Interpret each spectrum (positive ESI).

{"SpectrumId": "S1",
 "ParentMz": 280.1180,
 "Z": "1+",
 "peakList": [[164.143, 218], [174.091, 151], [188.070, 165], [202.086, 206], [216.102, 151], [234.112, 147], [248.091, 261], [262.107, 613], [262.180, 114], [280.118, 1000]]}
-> Composition C14H18NO5+; not identified further. Retention time: 2.4 min.
Peak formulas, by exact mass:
280.118 precursor
262.107 C14H16NO4+
248.091 C13H14NO4+
234.112 C13H16NO3+
216.102 C13H14NO2+
202.086 C12H12NO2+
188.070 C11H10NO2+
174.091 C11H12NO+
164.143 C11H18N+

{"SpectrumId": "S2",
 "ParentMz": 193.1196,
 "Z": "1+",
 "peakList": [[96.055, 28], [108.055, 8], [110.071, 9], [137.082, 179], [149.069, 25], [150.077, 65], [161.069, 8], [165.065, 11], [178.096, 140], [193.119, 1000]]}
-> Ion C8H13N6+, likely [M+H]+ of C8H12N6; structure open. Retention time: 2.5 min.
Peak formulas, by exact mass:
193.119 precursor
178.096 C7H10N6+•
150.077 C6H8N5+
149.069 C6H7N5+•
137.082 C6H9N4+
110.071 C5H8N3+
108.055 C5H6N3+
96.055 C4H6N3+

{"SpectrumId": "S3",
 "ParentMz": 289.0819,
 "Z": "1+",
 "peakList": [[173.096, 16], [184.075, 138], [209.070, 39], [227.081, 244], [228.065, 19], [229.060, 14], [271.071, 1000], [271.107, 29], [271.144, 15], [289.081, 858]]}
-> Best ion formula, uncertain: C14H13N2O5+. May be an in-source fragment. Retention time: 2.5 min.
Peak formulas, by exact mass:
289.081 precursor
271.071 C14H11N2O4+
227.081 C13H11N2O2+
184.075 C12H10NO+

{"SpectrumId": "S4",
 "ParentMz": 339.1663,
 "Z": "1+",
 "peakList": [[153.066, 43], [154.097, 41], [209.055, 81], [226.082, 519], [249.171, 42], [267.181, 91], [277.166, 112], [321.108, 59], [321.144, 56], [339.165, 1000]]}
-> Best ion formula, uncertain: C15H23N4O5+. Retention time: 2.5 min.
Peak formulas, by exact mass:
339.165 precursor
277.166 C14H21N4O2+
267.181 C13H23N4O2+
249.171 C13H21N4O+
226.082 C9H12N3O4+
209.055 C9H9N2O4+
154.097 C7H12N3O+
153.066 C7H9N2O2+

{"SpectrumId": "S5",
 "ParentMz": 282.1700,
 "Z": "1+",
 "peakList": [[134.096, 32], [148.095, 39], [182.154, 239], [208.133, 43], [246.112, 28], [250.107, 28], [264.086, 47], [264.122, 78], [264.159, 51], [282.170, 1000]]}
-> Composition C15H24NO4+; not identified further. Retention time: 2.5 min.
Peak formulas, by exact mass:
282.170 precursor
264.159 C15H22NO3+
208.133 C12H18NO2+
182.154 C11H20NO+
134.096 C9H12N+

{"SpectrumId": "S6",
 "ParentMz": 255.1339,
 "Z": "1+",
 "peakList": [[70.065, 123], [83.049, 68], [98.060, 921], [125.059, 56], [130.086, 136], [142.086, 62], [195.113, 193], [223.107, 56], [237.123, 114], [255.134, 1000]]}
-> Ion C12H19N2O4+, likely [M+H]+ of C12H18N2O4; structure open. Likely class: Carboxylic acids and derivatives. Retention time: 2.5 min.
Ranked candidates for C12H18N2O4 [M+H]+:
COC(=O)C1CCCN1C(=O)C1CCCC(=O)N1 (0.27)
none of these (0.73)
Peak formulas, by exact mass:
255.134 precursor
237.123 C12H17N2O3+
223.107 C11H15N2O3+
195.113 C10H15N2O2+
142.086 C7H12NO2+
130.086 C6H12NO2+
125.059 C7H9O2+
98.060 C5H8NO+
83.049 C5H7O+
70.065 C4H8N+

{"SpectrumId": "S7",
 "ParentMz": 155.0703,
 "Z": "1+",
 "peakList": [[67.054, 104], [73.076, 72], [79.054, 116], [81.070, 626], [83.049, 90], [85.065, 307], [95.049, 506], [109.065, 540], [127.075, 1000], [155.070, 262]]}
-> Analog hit: 4-hydroxyphenylacetic acid | O=C(O)Cc1ccc(O)cc1 | [M+H]+ | delta +2.0157 | +H2. Likely C8H10O3, observed as [M+H]+. The formula is firmer than the structure. Retention time: 2.5 min.
Peak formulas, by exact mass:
155.070 precursor
127.075 C7H11O2+
109.065 C7H9O+
95.049 C6H7O+
85.065 C5H9O+
83.049 C5H7O+
81.070 C6H9+
79.054 C6H7+

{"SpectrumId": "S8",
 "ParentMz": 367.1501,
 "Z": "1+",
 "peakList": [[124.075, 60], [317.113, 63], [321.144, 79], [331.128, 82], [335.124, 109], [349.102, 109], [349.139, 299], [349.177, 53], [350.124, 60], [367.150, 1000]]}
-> Composition C17H23N2O7+; not identified further. Retention time: 2.6 min.
Peak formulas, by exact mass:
367.150 precursor
349.139 C17H21N2O6+
335.124 C16H19N2O6+
331.128 C17H19N2O5+
321.144 C16H21N2O5+
317.113 C16H17N2O5+
124.075 C7H10NO+

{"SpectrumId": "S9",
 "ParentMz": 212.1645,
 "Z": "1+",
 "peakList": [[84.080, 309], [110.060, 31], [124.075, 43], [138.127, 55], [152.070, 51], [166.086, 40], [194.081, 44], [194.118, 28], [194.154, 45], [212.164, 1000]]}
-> Composition C12H22NO2+; not identified further. Retention time: 2.6 min.
Peak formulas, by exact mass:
212.164 precursor
194.154 C12H20NO+
138.127 C9H16N+
124.075 C7H10NO+
110.060 C6H8NO+
84.080 C5H10N+

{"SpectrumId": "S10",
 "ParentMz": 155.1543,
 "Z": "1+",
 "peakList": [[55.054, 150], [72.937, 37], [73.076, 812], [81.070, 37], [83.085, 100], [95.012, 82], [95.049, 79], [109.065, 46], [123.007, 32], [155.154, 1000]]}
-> Composition C9H19N2+; not identified further. Likely class: Organonitrogen compounds. Retention time: 2.6 min.
Peak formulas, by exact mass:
155.154 precursor
83.085 C6H11+
81.070 C6H9+
73.076 C3H9N2+
55.054 C4H7+

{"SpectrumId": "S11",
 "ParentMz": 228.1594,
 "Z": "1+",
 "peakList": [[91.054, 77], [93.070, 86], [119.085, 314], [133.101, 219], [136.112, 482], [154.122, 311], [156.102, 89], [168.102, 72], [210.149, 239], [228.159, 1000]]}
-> Ion C12H22NO3+, likely [M+H]+ of C12H21NO3; structure open. Retention time: 2.6 min.
Peak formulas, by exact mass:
228.159 precursor
210.149 C12H20NO2+
168.102 C9H14NO2+
156.102 C8H14NO2+
154.122 C9H16NO+
136.112 C9H14N+
133.101 C10H13+
119.085 C9H11+
93.070 C7H9+
91.054 C7H7+

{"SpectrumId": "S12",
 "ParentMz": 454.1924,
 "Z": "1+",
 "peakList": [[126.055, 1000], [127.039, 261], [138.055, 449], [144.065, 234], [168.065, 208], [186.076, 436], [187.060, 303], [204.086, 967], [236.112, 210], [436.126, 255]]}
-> Ion C18H32NO12+, likely [M+H]+ of C18H31NO12; structure open. Retention time: 2.6 min.
Peak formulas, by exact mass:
236.112 C9H18NO6+
204.086 C8H14NO5+
187.060 C8H11O5+
186.076 C8H12NO4+
168.065 C8H10NO3+
144.065 C6H10NO3+
138.055 C7H8NO2+
127.039 C6H7O3+
126.055 C6H8NO2+

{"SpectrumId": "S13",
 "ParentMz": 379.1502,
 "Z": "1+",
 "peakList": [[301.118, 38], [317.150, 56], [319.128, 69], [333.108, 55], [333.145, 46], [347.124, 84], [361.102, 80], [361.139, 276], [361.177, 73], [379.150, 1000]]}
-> Ion C18H23N2O7+, likely [M+H]+ of C18H22N2O7; structure open. Retention time: 2.7 min.
Peak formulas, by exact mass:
379.150 precursor
361.139 C18H21N2O6+
347.124 C17H19N2O6+
333.108 C16H17N2O6+
319.128 C16H19N2O5+
317.150 C17H21N2O4+
301.118 C16H17N2O4+

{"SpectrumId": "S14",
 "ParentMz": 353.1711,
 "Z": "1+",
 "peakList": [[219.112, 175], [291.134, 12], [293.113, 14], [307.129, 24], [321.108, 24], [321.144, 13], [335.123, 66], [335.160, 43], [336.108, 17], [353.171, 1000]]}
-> Composition C17H25N2O6+; not identified further. Another ion of the same compound would help confirm this. Retention time: 2.7 min.
Peak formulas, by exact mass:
353.171 precursor
335.160 C17H23N2O5+
321.144 C16H21N2O5+
307.129 C15H19N2O5+
293.113 C14H17N2O5+
291.134 C15H19N2O4+
219.112 C12H15N2O2+

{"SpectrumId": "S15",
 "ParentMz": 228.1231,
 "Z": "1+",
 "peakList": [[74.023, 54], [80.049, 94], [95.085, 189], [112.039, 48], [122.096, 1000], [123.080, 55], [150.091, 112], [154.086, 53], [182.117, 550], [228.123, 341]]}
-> Level 3: related to the [M+H]+ ion of kainic acid, C=C(C)C1CNC(C(=O)O)C1CC(=O)O, with +CH2 (+14.0157 Da). Formula C11H17NO4, [M+H]+. Treat the relationship as a lead only. Retention time: 2.7 min.
Peak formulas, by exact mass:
228.123 precursor
182.117 C10H16NO2+
154.086 C8H12NO2+
150.091 C9H12NO+
123.080 C8H11O+
122.096 C8H12N+
112.039 C5H6NO2+
95.085 C7H11+
80.049 C5H6N+
74.023 C2H4NO2+

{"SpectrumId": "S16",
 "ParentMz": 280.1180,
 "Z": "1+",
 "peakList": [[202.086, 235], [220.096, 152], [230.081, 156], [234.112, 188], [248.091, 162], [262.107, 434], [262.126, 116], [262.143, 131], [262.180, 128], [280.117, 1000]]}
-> Composition C14H18NO5+; not identified further. Retention time: 2.7 min.
Peak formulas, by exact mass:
280.117 precursor
262.107 C14H16NO4+
248.091 C13H14NO4+
234.112 C13H16NO3+
230.081 C13H12NO3+
220.096 C12H14NO3+
202.086 C12H12NO2+

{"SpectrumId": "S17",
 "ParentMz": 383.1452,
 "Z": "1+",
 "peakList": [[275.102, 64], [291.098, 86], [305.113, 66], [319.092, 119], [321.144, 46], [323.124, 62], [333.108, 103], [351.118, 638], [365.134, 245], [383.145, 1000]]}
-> Ion C17H23N2O8+, likely [M+H]+ of C17H22N2O8; structure open. Retention time: 2.8 min.
Peak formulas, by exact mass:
383.145 precursor
365.134 C17H21N2O7+
351.118 C16H19N2O7+
333.108 C16H17N2O6+
323.124 C15H19N2O6+
321.144 C16H21N2O5+
319.092 C15H15N2O6+
305.113 C15H17N2O5+
291.098 C14H15N2O5+
275.102 C14H15N2O4+

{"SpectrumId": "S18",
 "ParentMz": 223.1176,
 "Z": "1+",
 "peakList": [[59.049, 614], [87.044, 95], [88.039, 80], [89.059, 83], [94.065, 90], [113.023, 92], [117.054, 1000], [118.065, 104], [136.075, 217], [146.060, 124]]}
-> Ion C9H19O6+, likely [M+H]+ of C9H18O6; structure open. Retention time: 2.8 min.
Peak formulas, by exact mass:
117.054 C5H9O3+
113.023 C5H5O3+
89.059 C4H9O2+
87.044 C4H7O2+
59.049 C3H7O+

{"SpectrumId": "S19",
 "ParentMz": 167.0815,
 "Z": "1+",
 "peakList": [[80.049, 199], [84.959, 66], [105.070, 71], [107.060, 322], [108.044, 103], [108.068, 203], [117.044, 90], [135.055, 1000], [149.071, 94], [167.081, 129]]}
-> Ion C8H11N2O2+, likely [M+H]+ of C8H10N2O2; structure open. Retention time: 2.8 min.
Peak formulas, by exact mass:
167.081 precursor
149.071 C8H9N2O+
135.055 C7H7N2O+
117.044 C7H5N2+
108.068 C6H8N2+•
108.044 C6H6NO+
107.060 C6H7N2+
80.049 C5H6N+

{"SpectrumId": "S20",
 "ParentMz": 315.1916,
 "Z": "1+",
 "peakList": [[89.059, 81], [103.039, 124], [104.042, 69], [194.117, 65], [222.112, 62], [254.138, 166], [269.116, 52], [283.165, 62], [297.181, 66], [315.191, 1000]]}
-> C15H27N2O5+ fits the precursor and fragments; [M+H]+ of C15H26N2O5. Structure not assigned. Retention time: 2.8 min.
Peak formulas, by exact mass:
315.191 precursor
297.181 C15H25N2O4+
283.165 C14H23N2O4+
254.138 C13H20NO4+
222.112 C12H16NO3+
194.117 C11H16NO2+
103.039 C4H7O3+
89.059 C4H9O2+

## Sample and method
Mass spectrometer: Orbitrap Fusion Lumos
Method: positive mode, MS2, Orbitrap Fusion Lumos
Material: marine dissolved organic matter
Dataset: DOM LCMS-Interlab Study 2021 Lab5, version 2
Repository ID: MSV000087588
